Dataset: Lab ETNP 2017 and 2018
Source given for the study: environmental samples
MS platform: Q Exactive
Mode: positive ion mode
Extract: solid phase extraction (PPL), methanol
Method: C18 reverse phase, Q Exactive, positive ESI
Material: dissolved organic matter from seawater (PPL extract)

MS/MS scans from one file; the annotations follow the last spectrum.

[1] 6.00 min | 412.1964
- ++++ (> 50 %): 331.1543 [C19H23O5+ (CH7NO3 lost)], 349.1649 [C19H25O6+ (CH5NO2 lost)], 359.1490 [C20H23O6+ (2 H2O + NH3 lost)], 371.1472, 377.1592 [C20H25O7+ (H2O + NH3 lost)]
- +++ (15–50 %): 203.1066 [C13H15O2+], 229.1224 [C15H17O2+], 257.1540 [C17H21O2+], 285.1483 [C18H21O3+], 289.1443 [C17H21O4+], 303.1595 [C18H23O4+], 313.1466, 317.1382 [C18H21O5+ (C2H9NO3 lost)], 331.1903, 335.1490 [C18H23O6+ (C2H7NO2 lost)], 341.1379 [C20H21O5+ (H9NO3 lost)], 349.1290 [C18H21O7+ (C2H9NO lost)], 359.1876, 395.1730
- ++ (4–15 %): 157.1015 [C12H13+], 159.1172 [C12H15+], 173.0962 [C12H13O+], 183.1169 [C14H15+], 201.0908 [C13H13O2+], 225.1284 [C16H17O+], 241.1590 [C17H21O+], 243.1392 [C16H19O2+], 267.1374 [C18H19O2+], 269.1541 [C18H21O2+], 313.1790, 331.1192, 341.1751, 371.1876, 377.1194, 377.1984, 395.1269
[2] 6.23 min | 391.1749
- ++++ (> 50 %): 149.0236 [C8H5O3+]
- +++ (15–50 %): 391.1746 [C21H27O7+ (precursor)]
- ++ (4–15 %): 167.0342 [C8H7O4+], 373.1648 [C21H25O6+ (H2O lost)]
- + (≤ 4 %): 281.1544, 327.1596, 345.1699, 355.1542
[3] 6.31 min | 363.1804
- ++++ (> 50 %): 363.1798 [C20H27O6+ (precursor)]
- +++ (15–50 %): 171.1170 [C13H15+], 271.1699 [C18H23O2+ (C2H4O4 lost)], 281.1534 [C19H21O2+ (CH6O4 lost)], 299.1288 [C18H19O4+ (C2H8O2 lost)], 299.1647 [C19H23O3+ (CH2O2 + H2O lost)], 317.1380 [C18H21O5+ (C2H6O lost)], 317.1755 [C19H25O4+ (CH2O2 lost)], 327.1595 [C20H23O4+ (2 H2O lost)], 345.1331, 345.1700 [C20H25O5+ (H2O lost)]
- ++ (4–15 %): 107.0856 [C8H11+], 133.1011 [C10H13+], 145.1013 [C11H13+], 157.1017 [C12H13+], 169.1017 [C13H13+], 183.1171 [C14H15+], 187.1124 [C13H15O+], 197.1326 [C15H17+], 211.1124 [C15H15O+], 211.1486 [C16H19+], 213.1279 [C15H17O+], 215.1071 [C14H15O2+], 217.1227 [C14H17O2+], 225.1278 [C16H17O+], 229.1223 [C15H17O2+], 239.1430 [C17H19O+], 243.1021 [C15H15O3+], 243.1379 [C16H19O2+], 253.1230 [C17H17O2+], 253.1586 [C18H21O+], 255.1372 [C17H19O2+], 257.1535 [C17H21O2+], 271.1329 [C17H19O3+ (C3H8O3 lost)], 303.1590 [C18H23O4+ (C2H4O2 lost)], 327.1229
[4] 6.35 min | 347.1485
- ++++ (> 50 %): 347.1475 [C19H23O6+ (precursor)]
- +++ (15–50 %): 301.1437 [C18H21O4+ (CH2O2 lost)], 329.1389 [C19H21O5+ (H2O lost)], 329.1760
- ++ (4–15 %): 105.0701 [C8H9+], 107.0857 [C8H11+], 121.1014 [C9H13+], 145.1015 [C11H13+], 147.0809 [C10H11O+], 157.1015 [C12H13+], 161.0963 [C11H13O+], 169.1021 [C13H13+], 171.1174 [C13H15+], 185.1329 [C14H17+], 195.1179 [C15H15+], 197.1330 [C15H17+], 199.1124 [C14H15O+], 201.1279 [C14H17O+], 211.1483 [C16H19+], 213.1276 [C15H17O+], 215.1071 [C14H15O2+], 227.1449, 237.1282 [C17H17O+], 241.1227 [C16H17O2+], 241.1600, 255.1384 [C17H19O2+ (C2H4O4 lost)], 255.1742, 269.1186, 273.1482 [C17H21O3+ (C2H2O3 lost)], 283.1338 [C18H19O3+ (CH2O2 + H2O lost)], 283.1669, 287.1290 [C17H19O4+ (C2H4O2 lost)], 287.1646, 301.1801, 311.1281 [C19H19O4+ (2 H2O lost)], 311.1651
[5] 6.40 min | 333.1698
- ++++ (> 50 %): 333.1693 [C19H25O5+ (precursor)]
- +++ (15–50 %): 157.1015 [C12H13+], 199.1121 [C14H15O+], 241.1229 [C16H17O2+ (C3H8O3 lost)], 269.1194, 269.1546 [C18H21O2+ (CH2O2 + H2O lost)], 273.1494 [C17H21O3+ (C2H4O2 lost)], 287.1297, 287.1653 [C18H23O3+ (CH2O2 lost)], 297.1487 [C19H21O3+ (2 H2O lost)], 315.1223, 315.1597 [C19H23O4+ (H2O lost)]
- ++ (4–15 %): 93.0699 [C7H9+], 105.0697 [C8H9+], 107.0857 [C8H11+], 121.0651 [C8H9O+], 133.1018 [C10H13+], 145.1012 [C11H13+], 147.0808 [C10H11O+], 159.1177 [C12H15+], 171.1175 [C13H15+], 181.1011 [C14H13+], 183.1170 [C14H15+], 185.1330 [C14H17+], 187.1128 [C13H15O+], 197.1328 [C15H17+], 199.1484 [C15H19+], 211.1119 [C15H15O+], 213.1274 [C15H17O+], 227.1067 [C15H15O2+], 227.1426 [C16H19O+], 229.1228 [C15H17O2+], 241.1591 [C17H21O+ (C2H4O4 lost)], 255.1387 [C17H19O2+ (C2H6O3 lost)], 259.1322 [C16H19O3+ (C3H6O2 lost)], 271.1328 [C17H19O3+ (C2H6O2 lost)]
[6] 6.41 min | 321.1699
- ++++ (> 50 %): 303.1597 [C18H23O4+ (H2O lost)], 321.1700 [C18H25O5+ (precursor)]
- +++ (15–50 %): 107.0856 [C8H11+], 133.1013 [C10H13+], 145.1017 [C11H13+], 157.1015 [C12H13+], 159.1172 [C12H15+], 171.1167 [C13H15+], 173.0965 [C12H13O+], 173.1332 [C13H17+], 175.1122 [C12H15O+], 187.1125 [C13H15O+], 191.1067 [C12H15O2+], 201.0913 [C13H13O2+], 213.1279 [C15H17O+], 215.1078 [C14H15O2+], 215.1436 [C15H19O+], 229.1224 [C15H17O2+ (C3H8O3 lost)], 229.1591 [C16H21O+ (C2H4O4 lost)], 243.1382 [C16H19O2+ (C2H6O3 lost)], 257.1539 [C17H21O2+ (CH2O2 + H2O lost)], 261.1481 [C16H21O3+ (C2H4O2 lost)], 275.1283 [C16H19O4+ (C2H6O lost)], 275.1650 [C17H23O3+ (CH2O2 lost)], 285.1491 [C18H21O3+ (2 H2O lost)], 303.1237
- ++ (4–15 %): 119.0855 [C9H11+], 131.0858 [C10H11+], 169.1019 [C13H13+], 185.1329 [C14H17+], 203.1072 [C13H15O2+], 211.1125 [C15H15O+], 211.1489 [C16H19+], 239.1436 [C17H19O+ (CH6O4 lost)], 247.1329 [C15H19O3+ (C3H6O2 lost)], 257.1172 [C16H17O3+ (C2H8O2 lost)]
[7] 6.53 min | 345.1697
- ++++ (> 50 %): 345.1692 [C20H25O5+ (precursor)]
- +++ (15–50 %): 299.1644 [C19H23O3+ (CH2O2 lost)], 327.1596 [C20H23O4+ (H2O lost)]
- ++ (4–15 %): 81.0701 [C6H9+], 107.0858 [C8H11+], 109.0648 [C7H9O+], 123.0802 [C8H11O+], 133.1018 [C10H13+], 145.1014 [C11H13+], 147.0801 [C10H11O+], 149.0953 [C10H13O+], 157.1013 [C12H13+], 159.1174 [C12H15+], 171.1169 [C13H15+], 187.1118 [C13H15O+], 197.1338, 211.1126 [C15H15O+], 211.1482 [C16H19+], 213.1270 [C15H17O+], 215.1070 [C14H15O2+], 221.1329 [C17H17+], 225.0905 [C15H13O2+], 239.1078 [C16H15O2+], 239.1427 [C17H19O+], 253.1582 [C18H21O+ (C2H4O4 lost)], 257.1549, 271.1705, 281.1199, 281.1544 [C19H21O2+ (CH2O2 + H2O lost)], 283.1671, 285.1494 [C18H21O3+ (C2H4O2 lost)], 291.1969, 299.1310, 304.1541, 309.1462, 327.1227
[8] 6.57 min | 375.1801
- ++++ (> 50 %): 375.1797 [C21H27O6+ (precursor)]
- +++ (15–50 %): 311.1658, 329.1748 [C20H25O4+ (CH2O2 lost)], 357.1704 [C21H25O5+ (H2O lost)]
- ++ (4–15 %): 107.0860 [C8H11+], 109.0649 [C7H9O+], 109.1016 [C8H13+], 119.0854 [C9H11+], 157.1018 [C12H13+], 159.0798 [C11H11O+], 171.1171 [C13H15+], 173.0968 [C12H13O+], 195.1172 [C15H15+], 211.1126 [C15H15O+], 213.1281 [C15H17O+], 227.1438 [C16H19O+], 237.1271 [C17H17O+], 239.1431 [C17H19O+], 255.1385 [C17H19O2+], 265.1232 [C18H17O2+], 269.1538 [C18H21O2+], 283.1342, 283.1691 [C19H23O2+ (C2H4O4 lost)], 287.1618, 293.1141, 293.1529, 301.1459, 311.1302, 313.1805 [C20H25O3+ (CH2O3 lost)], 315.1227 [C18H19O5+ (C3H8O lost)], 315.1590 [C19H23O4+ (C2H4O2 lost)], 329.1390 [C19H21O5+ (C2H6O lost)], 331.1880, 339.1578, 339.1966, 357.1312
[9] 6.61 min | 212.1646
- ++++ (> 50 %): 149.1327 [C11H17+ (CH5NO2 lost)], 166.1593 [C11H20N+ (CH2O2 lost)], 212.1647 [C12H22NO2+ (precursor)]
- +++ (15–50 %): 81.0702 [C6H9+], 83.0858 [C6H11+], 88.9527, 93.0700 [C7H9+], 95.0857 [C7H11+], 97.0648 [C6H9O+], 107.0856 [C8H11+], 121.1012 [C9H13+ (C3H9NO2 lost)], 167.1433 [C11H19O+ (CH3NO lost)]
- ++ (4–15 %): 79.0545 [C6H7+], 86.0602 [C4H8NO+], 96.0809 [C6H10N+], 97.1013 [C7H13+], 100.0759 [C5H10NO+], 106.9633, 109.1012 [C8H13+], 110.0966 [C7H12N+], 111.0806 [C7H11O+], 114.0915 [C6H12NO+ (C6H10O lost)], 117.0700 [C9H9+ (C3H13NO2 lost)], 128.1074 [C7H14NO+ (C5H8O lost)], 131.0858 [C10H11+ (C2H11NO2 lost)], 135.1167 [C10H15+ (C2H7NO2 lost)], 147.9898, 159.1172 [C12H15+ (2 H2O + NH3 lost)], 177.1277 [C12H17O+ (H2O + NH3 lost)], 184.1694 [C11H22NO+ (CO lost)], 194.1543 [C12H20NO+ (H2O lost)], 195.1373 [C12H19O2+ (NH3 lost)]
- + (≤ 4 %): 83.0494 [C5H7O+], 91.0543, 123.1168 [C9H15+ (C3H7NO2 lost)], 124.9736
[10] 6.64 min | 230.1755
- ++++ (> 50 %): 212.1648 [C12H22NO2+ (H2O lost)]
- +++ (15–50 %): 149.1328 [C11H17+ (CH7NO3 lost)], 166.1593 [C11H20N+ (CH2O2 + H2O lost)]
- ++ (4–15 %): 81.0701 [C6H9+], 83.0857 [C6H11+], 93.0701 [C7H9+], 107.0857 [C8H11+], 167.1434 [C11H19O+ (CH5NO2 lost)], 184.1700 [C11H22NO+ (CH2O2 lost)], 194.1543 [C12H20NO+ (2 H2O lost)]
- + (≤ 4 %): 95.0855, 97.0650, 100.0756, 109.1014, 111.0803, 114.0913, 121.1014, 159.1173, 177.1275, 195.1383, 213.1495
[11] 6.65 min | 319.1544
- ++++ (> 50 %): 319.1539 [C18H23O5+ (precursor)]
- +++ (15–50 %): 171.1173 [C13H15+], 213.1278 [C15H17O+], 227.1434 [C16H19O+ (C2H4O4 lost)], 255.1380 [C17H19O2+ (CH2O2 + H2O lost)], 259.1337 [C16H19O3+ (C2H4O2 lost)], 273.1491 [C17H21O3+ (CH2O2 lost)], 301.1442 [C18H21O4+ (H2O lost)], 301.1809
- ++ (4–15 %): 119.0856 [C9H11+], 123.0806 [C8H11O+], 133.0650 [C9H9O+], 143.0860 [C11H11+], 145.1018 [C11H13+], 147.0807 [C10H11O+], 147.1173 [C11H15+], 157.1014 [C12H13+], 173.1334 [C13H17+], 183.1170 [C14H15+], 185.0962 [C13H13O+], 197.1335 [C15H17+], 199.1123 [C14H15O+], 199.1483 [C15H19+], 209.1333 [C16H17+], 215.1066 [C14H15O2+], 217.1232 [C14H17O2+], 227.1059 [C15H15O2+ (C3H8O3 lost)], 231.1390 [C15H19O2+ (C3H4O3 lost)], 241.1223 [C16H17O2+ (C2H6O3 lost)], 241.1582 [C17H21O+ (CH2O4 lost)], 245.1173 [C15H17O3+ (C3H6O2 lost)], 245.1543 [C16H21O2+ (C2H2O3 lost)], 257.1533 [C17H21O2+ (CH2O3 lost)], 283.1336 [C18H19O3+ (2 H2O lost)], 283.1693, 301.1128
[12] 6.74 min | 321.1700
- ++++ (> 50 %): 321.1694 [C18H25O5+ (precursor)]
- +++ (15–50 %): 133.1014 [C10H13+], 145.1015 [C11H13+], 159.1172 [C12H15+], 171.1169 [C13H15+], 173.1330 [C13H17+], 215.1433 [C15H19O+], 229.1591 [C16H21O+ (C2H4O4 lost)], 243.1378 [C16H19O2+ (C2H6O3 lost)], 257.1541 [C17H21O2+ (CH2O2 + H2O lost)], 275.1297, 275.1651 [C17H23O3+ (CH2O2 lost)], 285.1488 [C18H21O3+ (2 H2O lost)], 303.1594 [C18H23O4+ (H2O lost)]
- ++ (4–15 %): 95.0857 [C7H11+], 99.0440 [C5H7O2+], 105.0699 [C8H9+], 109.0651 [C7H9O+], 119.0858 [C9H11+], 157.1012 [C12H13+], 159.0807 [C11H11O+], 161.0961 [C11H13O+], 173.0969 [C12H13O+], 175.1117 [C12H15O+], 183.1174 [C14H15+], 187.1482 [C14H19+], 189.0907 [C12H13O2+], 199.1123 [C14H15O+], 201.1279 [C14H17O+], 211.1132, 215.1072 [C14H15O2+], 233.1173 [C14H17O3+ (C4H8O2 lost)], 247.1328 [C15H19O3+ (C3H6O2 lost)], 257.1181 [C16H17O3+ (C2H8O2 lost)], 261.1493 [C16H21O3+ (C2H4O2 lost)], 303.1229
[13] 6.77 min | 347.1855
- ++++ (> 50 %): 329.1748 [C20H25O4+ (H2O lost)], 347.1852 [C20H27O5+ (precursor)]
- +++ (15–50 %): 133.1014 [C10H13+], 157.1014 [C12H13+], 173.0968 [C12H13O+], 173.1322 [C13H17+], 185.1325 [C14H17+], 199.1119 [C14H15O+], 201.1280 [C14H17O+], 229.1228 [C15H17O2+], 241.1594 [C17H21O+], 255.1390 [C17H19O2+ (C3H8O3 lost)], 269.1542 [C18H21O2+ (C2H6O3 lost)], 283.1332 [C18H19O3+ (C2H8O2 lost)], 283.1694 [C19H23O2+ (CH2O2 + H2O lost)], 287.1638 [C18H23O3+ (C2H4O2 lost)], 301.1436 [C18H21O4+ (C2H6O lost)], 301.1804 [C19H25O3+ (CH2O2 lost)], 311.1645 [C20H23O3+ (2 H2O lost)], 329.1388
- ++ (4–15 %): 107.0857 [C8H11+], 159.1172 [C12H15+], 161.0965 [C11H13O+], 171.1173 [C13H15+], 175.1119 [C12H15O+], 187.1124 [C13H15O+], 197.1332 [C15H17+], 203.1064 [C13H15O2+], 213.1275 [C15H17O+], 227.1064 [C15H15O2+], 237.1274 [C17H17O+], 241.1224 [C16H17O2+], 245.1163, 255.1748 [C18H23O+ (C2H4O4 lost)], 273.1490 [C17H21O3+ (C3H6O2 lost)], 311.1262
[14] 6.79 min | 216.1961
- ++++ (> 50 %): 83.0857 [C6H11+], 163.1483 [C12H19+ (2 H2O + NH3 lost)]
- +++ (15–50 %): 81.0702 [C6H9+], 95.0857 [C7H11+], 97.0649 [C6H9O+], 97.1013 [C7H13+], 107.0857 [C8H11+], 111.0806 [C7H11O+], 121.1014 [C9H13+ (C3H13NO2 lost)], 125.0963, 181.1589 [C12H21O+ (H2O + NH3 lost)], 198.1854 [C12H24NO+ (H2O lost)]
- ++ (4–15 %): 79.0544 [C6H7+], 83.0494 [C5H7O+], 85.0650 [C5H9O+], 93.0700 [C7H9+], 100.0758 [C5H10NO+], 109.1014 [C8H13+], 114.0915 [C6H12NO+], 115.0754 [C6H11O2+], 123.1169 [C9H15+ (C3H11NO2 lost)], 135.1170 [C10H15+ (C2H11NO2 lost)], 139.1120 [C9H15O+ (C3H11NO lost)], 199.1696 [C12H23O2+ (NH3 lost)], 216.1958 [C12H26NO2+ (precursor)]
- + (≤ 4 %): 85.1014, 86.0602, 99.0804, 101.0598, 111.1168, 128.1071, 129.0913, 137.1326, 139.1483, 142.1228, 156.1751
[15] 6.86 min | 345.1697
- ++++ (> 50 %): 345.1689 [C20H25O5+ (precursor)]
- +++ (15–50 %): 299.1645 [C19H23O3+ (CH2O2 lost)], 327.1601 [C20H23O4+ (H2O lost)]
- ++ (4–15 %): 107.0861 [C8H11+], 109.0651 [C7H9O+], 123.0809 [C8H11O+], 131.0860 [C10H11+], 157.1013 [C12H13+], 159.0799 [C11H11O+], 159.1174 [C12H15+], 169.1012 [C13H13+], 171.1172 [C13H15+], 173.0957 [C12H13O+], 183.1171 [C14H15+], 211.1120 [C15H15O+], 225.1276 [C16H17O+], 253.1588 [C18H21O+ (C2H4O4 lost)], 257.1532 [C17H21O2+ (C3H4O3 lost)], 267.1383 [C18H19O2+ (C2H6O3 lost)], 271.1698 [C18H23O2+ (C2H2O3 lost)], 281.1556, 285.1487 [C18H21O3+ (C2H4O2 lost)], 285.1833, 291.1977, 299.1296, 309.1490 [C20H21O3+ (2 H2O lost)], 327.1229
- + (≤ 4 %): 105.0700 [C8H9+], 109.1015 [C8H13+], 135.0806 [C9H11O+], 161.0962 [C11H13O+], 187.1114 [C13H15O+], 211.1471, 213.0931, 243.1030, 257.1168 [C16H17O3+ (C4H8O2 lost)]
[16] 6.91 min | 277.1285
- ++++ (> 50 %): 157.0498 [C7H9O4+]
- +++ (15–50 %): 133.0497 [C5H9O4+]
- ++ (4–15 %): 105.0184 [C3H5O4+], 129.0183 [C5H5O4+], 235.1697
- + (≤ 4 %): 139.0027, 157.0151, 203.0913 [C9H15O5+ (C3H6O2 lost)]
[17] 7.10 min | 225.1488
- ++++ (> 50 %): 109.1014 [C8H13+]
- +++ (15–50 %): 107.0858 [C8H11+], 121.1014 [C9H13+], 147.1167 [C11H15+ (C2H6O3 lost)], 149.0965 [C10H13O+ (C3H8O2 lost)], 165.0914 [C10H13O2+ (C3H8O lost)], 207.1379 [C13H19O2+ (H2O lost)], 225.1484 [C13H21O3+ (precursor)]
- ++ (4–15 %): 81.0701 [C6H9+], 85.0650 [C5H9O+], 93.0704 [C7H9+], 95.0491 [C6H7O+], 95.0858 [C7H11+], 99.0443 [C5H7O2+], 113.0600 [C6H9O2+], 119.0859 [C9H11+], 123.0805 [C8H11O+], 131.0859 [C10H11+ (C3H10O3 lost)], 133.1015 [C10H13+ (C3H8O3 lost)], 137.0966 [C9H13O+ (C4H8O2 lost)], 145.1015 [C11H13+ (C2H8O3 lost)], 161.1330 [C12H17+ (CH2O2 + H2O lost)], 165.1281 [C11H17O+ (C2H4O2 lost)], 171.1171 [C13H15+ (3 H2O lost)], 189.1279 [C13H17O+ (2 H2O lost)]
- + (≤ 4 %): 105.0701, 109.0652, 125.0600, 125.0964, 127.1120, 135.1171, 137.0596, 139.1118, 151.0756, 167.1068, 179.1429
[18] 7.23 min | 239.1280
- ++++ (> 50 %): 105.0336 [C7H5O+], 163.0755 [C10H11O2+ (C3H8O2 lost)]
- ++ (4–15 %): 123.0806 [C8H11O+]
- + (≤ 4 %): 95.0493, 121.1012

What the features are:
1 (412.1964): C20H30NO8+; most likely C20H26O8 as [M+NH4]+. No structure assigned.
2 (391.1749): C21H27O7+; most likely C21H26O7 as [M+H]+. No structure assigned.
Possible structures for C21H26O7 [M+H]+ (probability): Salvinorin B, COC(=O)C1CC(O)C(=O)C2C1(C)CCC1C(=O)OC(c3ccoc3)CC12C, p=24%; C=C1CC23CC1(O)CCC2C12C=COC(O1)C(C)(C(=O)OC)C2C3C(=O)OC, p=10%; CCOC(=O)C1CC(O)CC2C1C1CC3(OC(c4ccoc4)CC23C)C(=O)O1, p=6%; other, p=60%
3 (363.1804): C20H27O6+; most likely C20H26O6 as [M+H]+. No structure assigned.
4 (347.1485): C19H23O6+; most likely C19H22O6 as [M+H]+. No structure assigned.
5 (333.1698): Ion formula C19H25O5+; adduct and structure open.
6 (321.1699): Ion formula C18H25O5+; adduct and structure open.
7 (345.1697): Ion formula C20H25O5+; adduct and structure open.
8 (375.1801): Ion formula C21H27O6+; adduct and structure open.
9 (212.1646): Ion formula C12H22NO2+; adduct and structure open.
10 (230.1755): C12H24NO3+; most likely C12H23NO3 as [M+H]+. No structure assigned. Class: Fatty Acyls.
Possible structures for C12H23NO3 [M+H]+ (probability): 12-amino-12-oxododecanoic acid, NC(=O)CCCCCCCCCCC(=O)O (in silico), p=21%; other, p=79%
11 (319.1544): Ion formula C18H23O5+; adduct and structure open.
12 (321.1700): C18H25O5+; most likely C18H24O5 as [M+H]+. No structure assigned.
13 (347.1855): Ion formula C20H27O5+; adduct and structure open.
14 (216.1961): Ion formula C12H26NO2+; adduct and structure open.
15 (345.1697): Ion formula C20H25O5+; adduct and structure open.
16 (277.1285): Triethyl citrate, C12H20O7, [M+H]+, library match (level 2). SMILES CCOC(=O)CC(O)(CC(=O)OCC)C(=O)OCC. Class: Organic acids and derivatives / Carboxylic acids and derivatives.
17 (225.1488): C13H21O3+; most likely C13H20O3 as [M+H]+. No structure assigned.
18 (239.1280): C13H19O4+; most likely C13H18O4 as [M+H]+. No structure assigned. Class: Benzene and substituted derivatives.
